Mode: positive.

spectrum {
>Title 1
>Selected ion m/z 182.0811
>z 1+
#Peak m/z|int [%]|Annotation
91.0554|100|C7H7+ benzyl/tropylium
92.0586|10|
95.0501|35|C6H7O+ (piece *c1ccc(O)cc1)
103.0548|3|C8H7+ loss of CH5NO3
107.0488|18|C7H7O+ hydroxybenzyl
109.0649|5|C7H9O+ (piece *Cc1ccc(O)cc1)
113.9652|4|
119.0496|39|C8H7O+ loss of CH5NO2
123.0437|31|C7H7O2+ loss of C2H5NO
124.0479|4|
136.0759|40|C8H10NO+ tyrosine immonium
147.0414|4|
}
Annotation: Level 2: Tyrosine | C9H11NO3 | [M+H]+ | C(c1ccc(O)cc1)C(N)C(=O)O. Elutes at 46 s.

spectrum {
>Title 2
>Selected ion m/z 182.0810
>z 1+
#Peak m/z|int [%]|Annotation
77.0395|4|C6H5+ phenyl
91.0551|100|C7H7+ benzyl/tropylium
92.0588|6|
95.0502|45|C6H7O+ (piece *c1ccc(O)cc1)
103.0551|4|C8H7+ loss of CH5NO3
107.0495|18|C7H7O+ hydroxybenzyl
109.0651|5|C7H9O+ (piece *Cc1ccc(O)cc1)
118.0654|5|C8H8N+ loss of CH2O2 + H2O
119.0494|64|C8H7O+ loss of CH5NO2
120.0526|6|
123.0441|47|C7H7O2+ loss of C2H5NO
136.0757|57|C8H10NO+ tyrosine immonium
137.0793|6|
147.0439|7|C9H7O2+ loss of H2O + NH3
}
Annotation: Putatively Tyrosine (C9H11NO3, [M+H]+): NC(Cc1ccc(O)cc1)C(=O)O. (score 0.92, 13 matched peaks). Elutes at 58 s.

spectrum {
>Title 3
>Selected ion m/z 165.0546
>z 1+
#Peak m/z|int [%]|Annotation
77.0397|19|C6H5+ loss of C3H4O3
84.9609|6|
91.0547|48|C7H7+ loss of C2H2O3
92.0581|5|
94.0420|6|
95.0497|100|C6H7O+ loss of C3H2O2
96.0535|8|
105.0453|8|
107.0480|5|
119.0491|29|C8H7O+ loss of CH2O2
120.0562|4|
123.0446|33|C7H7O2+ loss of C2H2O
124.0494|5|
137.0613|3|
147.0430|7|
149.0455|3|
}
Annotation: Composition C9H9O3+; not identified further. Confidence 1.00. Elutes at 59 s.

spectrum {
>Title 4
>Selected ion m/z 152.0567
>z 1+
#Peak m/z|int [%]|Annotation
107.0337|5|
110.0349|25|C4H4N3O+ loss of CH2N2
134.0477|3|
135.0305|100|C5H3N4O+ loss of NH3
152.0568|21|precursor
}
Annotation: Composition C5H6N5O+; not identified further. Confidence 1.00. Elutes at 62 s.

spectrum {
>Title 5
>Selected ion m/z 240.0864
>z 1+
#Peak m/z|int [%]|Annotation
91.0536|4|
94.0297|43|C5H4NO+
112.0397|100|C5H6NO2+
113.0434|4|
119.0505|10|
122.0231|43|C6H4NO2+
123.0448|9|C7H7O2+
136.0763|21|C8H10NO+
140.0341|70|C6H6NO3+
141.0410|6|
165.0542|4|C9H9O3+ loss of C2H5NO2
}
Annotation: Likely formula C11H13NO5 ([M+H]+, ion C11H14NO5+). Likely class: Pyridines and derivatives. Confidence 0.96. Elutes at 72 s.

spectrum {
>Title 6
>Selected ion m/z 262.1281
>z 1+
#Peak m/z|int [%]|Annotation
84.0817|17|C5H10N+
85.0289|6|C4H5O2+
98.0984|12|
112.0393|12|C5H6NO2+
124.0391|9|C6H6NO2+
128.1080|34|C7H14NO+
130.0515|8|
132.9037|5|
142.0490|24|
152.1057|8|
156.1006|21|
180.1000|11|
198.1131|19|C10H16NO3+ loss of CH2O2 + H2O
216.1232|100|C10H18NO4+ loss of CH2O2
}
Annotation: Likely formula C11H19NO6 ([M+H]+, ion C11H20NO6+). Likely class: Carboxylic acids and derivatives. Confidence 0.98. Elutes at 74 s.

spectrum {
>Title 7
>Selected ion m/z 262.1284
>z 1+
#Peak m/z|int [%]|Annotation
84.0823|10|
96.0433|5|
98.0967|16|C6H12N+
100.0399|5|C4H6NO2+
110.0606|5|C6H8NO+
110.0986|5|
112.0412|11|
124.0410|8|
128.1074|40|C7H14NO+
129.1069|4|
130.0506|6|C5H8NO3+
136.9201|4|
142.0498|34|C6H8NO3+
144.1013|4|C7H14NO2+
152.1076|9|C9H14NO+
156.1014|37|C8H14NO2+
172.1339|5|C9H18NO2+ loss of C2H2O4
180.1023|13|C10H14NO2+ loss of CH6O4
198.1127|30|C10H16NO3+ loss of CH2O2 + H2O
199.1176|6|
216.1234|100|C10H18NO4+ loss of CH2O2
217.1260|9|
}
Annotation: Likely formula C11H19NO6 ([M+H]+, ion C11H20NO6+). Confidence 0.99. Elutes at 75 s.

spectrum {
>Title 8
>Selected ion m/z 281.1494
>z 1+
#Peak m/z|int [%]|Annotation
91.0550|22|C7H7+
119.0493|28|C8H7O+
136.0757|100|C8H10NO+
137.0801|6|
141.1020|4|C7H13N2O+
165.0584|4|
}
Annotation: [M+H]+ of C14H20N2O4: Tyrosyl-Valine, CC(C)C(NC(=O)C(N)Cc1ccc(O)cc1)C(=O)O, or an isomer much like it. Likely class: Carboxylic acids and derivatives. Confidence 0.99. Elutes at 118 s.
Possible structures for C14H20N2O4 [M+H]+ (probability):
  Tyrosyl-Valine, CC(C)C(NC(=O)C(N)Cc1ccc(O)cc1)C(=O)O 0.99
  something else 0.01

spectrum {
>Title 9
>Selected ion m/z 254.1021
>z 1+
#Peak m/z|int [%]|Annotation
94.0295|48|C5H4NO+
112.0396|100|C5H6NO2+
120.0815|4|
122.0232|59|C6H4NO2+
140.0344|85|C6H6NO3+
141.0368|9|
210.0752|5|
}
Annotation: Likely formula C12H15NO5 ([M+H]+, ion C12H16NO5+). Confidence 0.91. Elutes at 134 s.

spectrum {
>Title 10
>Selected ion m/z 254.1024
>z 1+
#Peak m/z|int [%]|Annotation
94.0298|27|C5H4NO+
103.0528|5|
112.0396|100|C5H6NO2+
113.0433|5|
120.0821|42|C8H10N+
121.0854|4|
122.0241|52|C6H4NO2+
123.0249|6|
132.0807|11|C9H10N+
140.0348|84|C6H6NO3+
141.0370|8|
210.0767|5|C10H12NO4+ loss of C2H4O
}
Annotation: Likely formula C12H15NO5 ([M+H]+, ion C12H16NO5+). Confidence 0.91. Elutes at 139 s.

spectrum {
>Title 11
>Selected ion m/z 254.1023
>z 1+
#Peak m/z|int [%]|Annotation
94.0299|46|C5H4NO+
103.0551|7|C8H7+
112.0398|100|C5H6NO2+
120.0811|40|C8H10N+
121.0838|9|
122.0240|58|C6H4NO2+
130.0643|5|
132.0810|13|C9H10N+
140.0342|85|C6H6NO3+
141.0368|5|
166.0864|6|C9H12NO2+ loss of C3H4O3
}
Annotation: Likely formula C12H15NO5 ([M+H]+, ion C12H16NO5+). Confidence 0.91. Elutes at 144 s.

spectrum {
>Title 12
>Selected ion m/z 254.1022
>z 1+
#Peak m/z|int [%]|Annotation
94.0293|39|C5H4NO+
112.0400|96|C5H6NO2+
113.0435|5|
120.0812|20|C8H10N+
122.0242|62|C6H4NO2+
123.0257|4|
130.0639|3|
132.0810|11|C9H10N+
140.0341|100|C6H6NO3+
141.0381|5|
}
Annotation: Likely formula C12H15NO5 ([M+H]+, ion C12H16NO5+). Confidence 0.91. Elutes at 149 s.

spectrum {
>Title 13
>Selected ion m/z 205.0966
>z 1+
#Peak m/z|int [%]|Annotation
91.0548|8|C7H7+
115.0547|23|C9H7+ loss of C2H6N2O2
117.0588|9|
118.0658|100|C8H8N+ (piece *c1c[nH]c2ccccc12)
119.0670|7|
130.0656|15|C9H8N+ indolylmethyl (quinolinium)
132.0812|23|C9H10N+ (piece *Cc1c[nH]c2ccccc12)
133.0844|3|
142.0653|21|C10H8N+ loss of CH5NO2
143.0729|40|C10H9N+•
144.0808|44|C10H10N+ loss of CH3NO2
146.0601|99|C9H8NO+ loss of C2H5NO
147.0638|12|
159.0924|15|C10H11N2+ tryptophan immonium
160.0944|3|
170.0608|23|C11H8NO+ loss of H2O + NH3
188.0703|18|C11H10NO2+ loss of NH3
189.0727|3|
}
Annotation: Tryptophan, C11H12N2O2, [M+H]+, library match (level 2). SMILES NC(Cc1c[nH]c2ccccc12)C(=O)O. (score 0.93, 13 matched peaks). Elutes at 161 s.

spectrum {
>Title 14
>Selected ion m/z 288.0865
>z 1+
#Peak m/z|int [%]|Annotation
79.0554|13|
94.0296|6|C5H4NO+
103.0549|100|C8H7+
104.0580|9|
107.0497|37|C7H7O+
108.0524|3|
112.0394|20|C5H6NO2+
122.0238|27|C6H4NO2+
131.0493|23|C9H7O+
140.0340|47|C6H6NO3+
}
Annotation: Likely formula C15H13NO5 ([M+H]+, ion C15H14NO5+). Confidence 0.92. Elutes at 202 s.
Possible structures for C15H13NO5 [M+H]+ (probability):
  O=C(OC(Cc1ccccc1)C(=O)O)c1cccnc1O (in silico) 0.17
  O=C(O)c1ccc(=O)n(C(Cc2ccccc2)C(=O)O)c1 0.10
  something else 0.73

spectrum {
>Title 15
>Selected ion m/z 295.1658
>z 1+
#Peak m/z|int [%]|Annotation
91.0551|14|C7H7+
119.0494|19|C8H7O+
136.0758|100|C8H10NO+
137.0796|9|
}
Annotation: [M+H]+ of C15H22N2O4: H-Tyr-Leu-OH, CC(C)CC(NC(=O)C(N)Cc1ccc(O)cc1)C(=O)O, or an isomer much like it. Confidence 0.95. Elutes at 213 s.
Possible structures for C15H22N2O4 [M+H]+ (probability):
  H-Tyr-Leu-OH, CC(C)CC(NC(=O)C(N)Cc1ccc(O)cc1)C(=O)O 0.41
  H-Tyr-Ile-OH, CCC(C)C(NC(=O)C(N)Cc1ccc(O)cc1)C(=O)O 0.09
  something else 0.50

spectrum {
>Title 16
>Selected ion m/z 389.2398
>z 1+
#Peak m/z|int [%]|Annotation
86.0974|32|C5H12N+
128.1075|6|C7H14NO+
173.1283|100|C8H17N2O2+
174.1313|6|
189.1223|12|
201.1237|15|C9H17N2O3+
}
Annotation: Likely formula C17H32N4O6 ([M+H]+, ion C17H33N4O6+). Confidence 0.96. Elutes at 230 s.
Possible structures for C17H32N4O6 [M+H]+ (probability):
  CC(C)CC(NC(=O)C(N)CO)C(=O)NC(CC(C)C)C(=O)NCC(=O)O (in silico) 0.12
  CCC(C)C(NC(=O)C(N)CO)C(=O)NC(CC(C)C)C(=O)NCC(=O)O (in silico) 0.03
  something else 0.85

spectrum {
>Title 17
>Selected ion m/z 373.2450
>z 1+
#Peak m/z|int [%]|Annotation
83.0613|12|C4H7N2+
84.0452|34|C4H6NO+
86.0974|61|C5H12N+
101.0710|11|C4H9N2O+
120.0800|7|
128.1072|9|C7H14NO+
129.0655|65|C5H9N2O2+
132.1020|31|C6H14NO2+
141.0670|7|C6H9N2O2+
142.0496|9|C6H8NO3+
143.1188|10|C7H15N2O+
152.1069|12|C9H14NO+
169.1319|27|
196.1443|100|C10H18N3O+
197.1283|92|C10H17N2O2+
198.1255|19|
214.1547|38|C10H20N3O2+
215.1389|33|C10H19N2O3+
216.1233|57|C10H18NO4+
217.1254|10|
245.1916|8|
355.2363|10|
}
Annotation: Likely formula C17H32N4O5 ([M+H]+, ion C17H33N4O5+). Confidence 0.96. Elutes at 230 s.

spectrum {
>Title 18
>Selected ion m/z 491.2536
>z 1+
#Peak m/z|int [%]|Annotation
84.0456|5|
86.0979|8|
102.0556|7|C4H8NO2+
104.0536|20|C4H10NS+
120.0807|4|C8H10N+
129.1018|4|C6H13N2O+
132.1021|22|C6H14NO2+
136.0756|5|C8H10NO+
158.1000|55|C8H16NS+
159.1017|6|
197.1286|31|C10H17N2O2+
201.1230|19|C9H17N2O3+
203.1210|100|C9H19N2OS+
204.1239|13|
205.1180|4|C8H17N2O4+
215.1387|4|C10H19N2O3+
229.1173|14|
231.1156|19|
243.1336|53|C11H19N2O4+
244.1360|6|
261.1430|7|C15H21N2S+
360.1588|4|C15H26N3O5S+
}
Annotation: Likely formula C21H38N4O7S ([M+H]+, ion C21H39N4O7S+). Confidence 0.98. Elutes at 243 s.

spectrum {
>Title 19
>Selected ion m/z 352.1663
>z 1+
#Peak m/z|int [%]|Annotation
86.0959|6|C5H12N+
103.0541|9|C8H7+
118.0645|4|C8H8N+
120.0810|100|C8H10N+ phenylalanine immonium
121.0851|15|
130.0656|3|C9H8N+ indolylmethyl (quinolinium)
144.0785|5|
146.0606|23|C9H8NO+
159.0927|10|C10H11N2+ tryptophan immonium
170.0596|4|
188.0701|75|C11H10NO2+ (piece *C(Cc1c[nH]c2ccccc12)C(=O)O)
189.0730|12|
205.0937|11|
}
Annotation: Putatively H-phe-trp-oh (C20H21N3O3, [M+H]+): O=C(O)C(Cc1c[nH]c2ccccc12)NC(=O)C(N)Cc1ccccc1. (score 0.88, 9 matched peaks). Elutes at 249 s.

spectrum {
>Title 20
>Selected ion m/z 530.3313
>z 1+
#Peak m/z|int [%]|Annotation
100.1127|1|C6H14N+
107.0876|1|
111.0439|2|C6H7O2+
137.0583|3|C6H10NaO2+
144.1025|3|C7H14NO2+
161.0933|1|
231.1739|1|
236.1479|5|C9H19N5NaO+
250.1862|1|
277.1814|4|C17H25O3+
397.3151|1|
454.3033|1|C22H40N5O5+ loss of C4H5Na
512.3215|24|C26H43N5NaO4+ loss of H2O
513.3289|5|C26H44N5NaO4+•
514.3274|2|
530.3320|100|precursor
}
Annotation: Formula C26H45N5O5 ([M+Na]+), rings plus double bonds: 7. No structure assigned. Elutes at 294 s.

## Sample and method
Species: Kyphosus hawaiiensis
Mass spectrometer: maXis
Preparation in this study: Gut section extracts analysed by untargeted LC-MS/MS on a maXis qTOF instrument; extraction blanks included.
Setting: farmed
Treatment: Sargassum diet
Material: hindgut
Project: Kyphosid gut samples from Kona monodiet trials Feb 2020
